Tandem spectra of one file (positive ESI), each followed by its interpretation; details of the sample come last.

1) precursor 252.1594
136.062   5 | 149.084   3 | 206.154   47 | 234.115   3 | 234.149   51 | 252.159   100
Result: Ion C14H22NO3+, likely [M+H]+ of C14H21NO3; structure open. Confidence 0.92. RT = 26 s.
Chance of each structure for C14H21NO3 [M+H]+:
CC(C)CC(NCCc1ccc(O)cc1)C(=O)O 0.10
8-(5-hydroxy-6-methyl-2-pyridinyl)octanoic acid, Cc1nc(CCCCCCCC(=O)O)ccc1O 0.06
2-[(2-hydroxy-2-phenylethyl)amino]-4-methylpentanoic acid, CC(C)CC(NCC(O)c1ccccc1)C(=O)O 0.05
none of these 0.79
Peaks:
206.154 C13H20NO+ (CH2O2 lost)
234.149 C14H20NO2+ (H2O lost)
252.159 C14H22NO3+ precursor

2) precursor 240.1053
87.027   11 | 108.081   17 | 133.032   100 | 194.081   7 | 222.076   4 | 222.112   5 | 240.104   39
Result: Ion C12H18NO2S+, likely [M+H]+ of C12H17NO2S; structure open. Class: Carboxylic acids and derivatives. Confidence 0.91. RT = 24 s.
Peaks:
87.027 C4H7S+
108.081 C7H10N+
133.032 C5H9O2S+
240.104 C12H18NO2S+ precursor

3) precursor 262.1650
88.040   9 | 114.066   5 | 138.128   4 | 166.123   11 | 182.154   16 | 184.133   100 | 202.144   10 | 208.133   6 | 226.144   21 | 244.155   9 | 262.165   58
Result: Ion C12H24NO5+, likely [M+H]+ of C12H23NO5; structure open. Confidence 0.98. RT = 21 s.
Peaks:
88.040 C3H6NO2+
138.128 C9H16N+
166.123 C10H16NO+ (C2H8O4 lost)
182.154 C11H20NO+ (CH4O4 lost)
184.133 C10H18NO2+ (C2H6O3 lost)
202.144 C10H20NO3+ (C2H4O2 lost)
208.133 C12H18NO2+ (3 H2O lost)
226.144 C12H20NO3+ (2 H2O lost)
244.155 C12H22NO4+ (H2O lost)
262.165 C12H24NO5+ precursor

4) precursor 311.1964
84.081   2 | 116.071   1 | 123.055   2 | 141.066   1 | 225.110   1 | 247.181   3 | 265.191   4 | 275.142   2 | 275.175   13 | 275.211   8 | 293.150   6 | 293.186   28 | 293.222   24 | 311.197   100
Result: The ion is C16H27N2O4+. Confidence 0.90. RT = 25 s.
Peaks:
84.081 C5H10N+
116.071 C5H10NO2+
123.055 C6H7N2O+
141.066 C6H9N2O2+
247.181 C15H23N2O+ (CH2O2 + H2O lost)
265.191 C15H25N2O2+ (CH2O2 lost)
275.175 C16H23N2O2+ (2 H2O lost)
293.186 C16H25N2O3+ (H2O lost)
311.197 C16H27N2O4+ precursor

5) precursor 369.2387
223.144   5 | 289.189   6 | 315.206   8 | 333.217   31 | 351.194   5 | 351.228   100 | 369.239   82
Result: Ion C19H33N2O5+, likely [M+H]+ of C19H32N2O5; structure open. Confidence 0.83. RT = 27 s.
Chance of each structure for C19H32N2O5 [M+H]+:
O=C(O)CCCCCCC1C(=O)NC(=O)N1CCC(O)C1CCCCC1 0.38
none of these 0.62
Peaks:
333.217 C19H29N2O3+ (2 H2O lost)
351.228 C19H31N2O4+ (H2O lost)
369.239 C19H33N2O5+ precursor

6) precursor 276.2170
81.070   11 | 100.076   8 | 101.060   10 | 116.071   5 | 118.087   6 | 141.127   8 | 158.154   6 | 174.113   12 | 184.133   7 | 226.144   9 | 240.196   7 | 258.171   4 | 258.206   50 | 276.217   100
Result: Ion C14H30NO4+, likely [M+H]+ of C14H29NO4; structure open. Confidence 0.79. RT = 23 s.
Peaks:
81.070 C6H9+
100.076 C5H10NO+
101.060 C5H9O2+
116.071 C5H10NO2+
118.087 C5H12NO2+
141.127 C9H17O+
158.154 C9H20NO+
174.113 C8H16NO3+
240.196 C14H26NO2+ (2 H2O lost)
258.206 C14H28NO3+ (H2O lost)
276.217 C14H30NO4+ precursor

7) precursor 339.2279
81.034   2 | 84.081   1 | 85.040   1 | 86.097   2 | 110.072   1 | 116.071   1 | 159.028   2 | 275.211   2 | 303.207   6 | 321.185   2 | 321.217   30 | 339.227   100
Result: The ion is C18H31N2O4+. Confidence 0.98. RT = 20 s.
Peaks:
81.034 C5H5O+
84.081 C5H10N+
85.040 C3H5N2O+
86.097 C5H12N+
116.071 C5H10NO2+
303.207 C18H27N2O2+ (2 H2O lost)
321.217 C18H29N2O3+ (H2O lost)
339.227 C18H31N2O4+ precursor

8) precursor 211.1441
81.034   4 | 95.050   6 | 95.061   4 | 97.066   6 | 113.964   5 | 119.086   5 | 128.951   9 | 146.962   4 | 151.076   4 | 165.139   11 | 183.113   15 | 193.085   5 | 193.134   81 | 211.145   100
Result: Ion C11H19N2O2+, likely [M+H]+ of C11H18N2O2; structure open. Confidence 0.91. RT = 23 s.
Chance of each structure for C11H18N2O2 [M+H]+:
8-imidazol-1-yloctanoic acid, O=C(O)CCCCCCCn1ccnc1 0.06
8-(1H-imidazol-5-yl)octanoic acid, O=C(O)CCCCCCCc1cnc[nH]1 0.05
none of these 0.89
Peaks:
81.034 C5H5O+
95.050 C6H7O+
95.061 C5H7N2+
97.066 C6H9O+
119.086 C9H11+ (C2H8N2O2 lost)
151.076 C9H11O2+ (C2H8N2 lost)
165.139 C10H17N2+ (CH2O2 lost)
183.113 C9H15N2O2+ (C2H4 lost)
193.134 C11H17N2O+ (H2O lost)
211.145 C11H19N2O2+ precursor

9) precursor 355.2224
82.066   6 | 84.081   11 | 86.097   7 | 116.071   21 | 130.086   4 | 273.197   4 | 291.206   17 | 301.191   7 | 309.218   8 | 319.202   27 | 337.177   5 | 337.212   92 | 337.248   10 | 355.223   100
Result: The ion is C18H31N2O5+. Confidence 0.98. RT = 25 s.
Peaks:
82.066 C5H8N+
84.081 C5H10N+
86.097 C5H12N+
116.071 C5H10NO2+
130.086 C6H12NO2+
273.197 C17H25N2O+ (CH6O4 lost)
309.218 C17H29N2O3+ (CH2O2 lost)
319.202 C18H27N2O3+ (2 H2O lost)
337.212 C18H29N2O4+ (H2O lost)
355.223 C18H31N2O5+ precursor

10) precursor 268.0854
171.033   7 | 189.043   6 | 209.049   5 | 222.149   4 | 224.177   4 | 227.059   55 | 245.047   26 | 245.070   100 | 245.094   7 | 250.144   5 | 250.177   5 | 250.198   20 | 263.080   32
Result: Unassigned. RT = 209 s

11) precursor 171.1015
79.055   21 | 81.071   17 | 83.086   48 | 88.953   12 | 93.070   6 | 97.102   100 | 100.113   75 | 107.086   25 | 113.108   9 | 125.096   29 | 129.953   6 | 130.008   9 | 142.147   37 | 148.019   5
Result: The ion is C9H15O3+. Confidence 1.00. RT = 195 s.
Chance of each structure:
Azelaic acid, O=C(O)CCCCCCCC(=O)O as [M+H-H2O]+ 0.21
oxecane-2,10-dione, O=C1CCCCCCCC(=O)O1 as [M+H]+ 0.06
none of these 0.73
Peaks:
79.055 C6H7+ (C3H8O3 lost)
81.071 C6H9+ (C3H6O3 lost)
83.086 C6H11+ (C3H4O3 lost)
93.070 C7H9+ (C2H6O3 lost)
97.102 C7H13+ (C2H2O3 lost)
107.086 C8H11+ (CH2O2 + H2O lost)
125.096 C8H13O+ (CH2O2 lost)

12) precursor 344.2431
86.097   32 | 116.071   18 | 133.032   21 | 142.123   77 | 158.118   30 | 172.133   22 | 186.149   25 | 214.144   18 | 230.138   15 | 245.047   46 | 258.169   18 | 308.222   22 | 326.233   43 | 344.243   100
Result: The ion is C18H34NO5+. Confidence 0.97. RT = 26 s.
Peaks:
86.097 C5H12N+
116.071 C5H10NO2+
142.123 C8H16NO+
158.118 C8H16NO2+
172.133 C9H18NO2+
186.149 C10H20NO2+
214.144 C11H20NO3+
230.138 C11H20NO4+
308.222 C18H30NO3+ (2 H2O lost)
326.233 C18H32NO4+ (H2O lost)
344.243 C18H34NO5+ precursor

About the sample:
Species: Mus musculus
Mass spectrometer: Q Exactive
Material: feces
Extract: methanol-water (4:1)
Diet phase: returned to normal diet
Method: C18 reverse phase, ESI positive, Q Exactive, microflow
Treatment: iron-supplemented diet (0.6% Fe)
Health: healthy
Time: day 75
Dataset: 09182020 Mouse diet study microflow
Keywords: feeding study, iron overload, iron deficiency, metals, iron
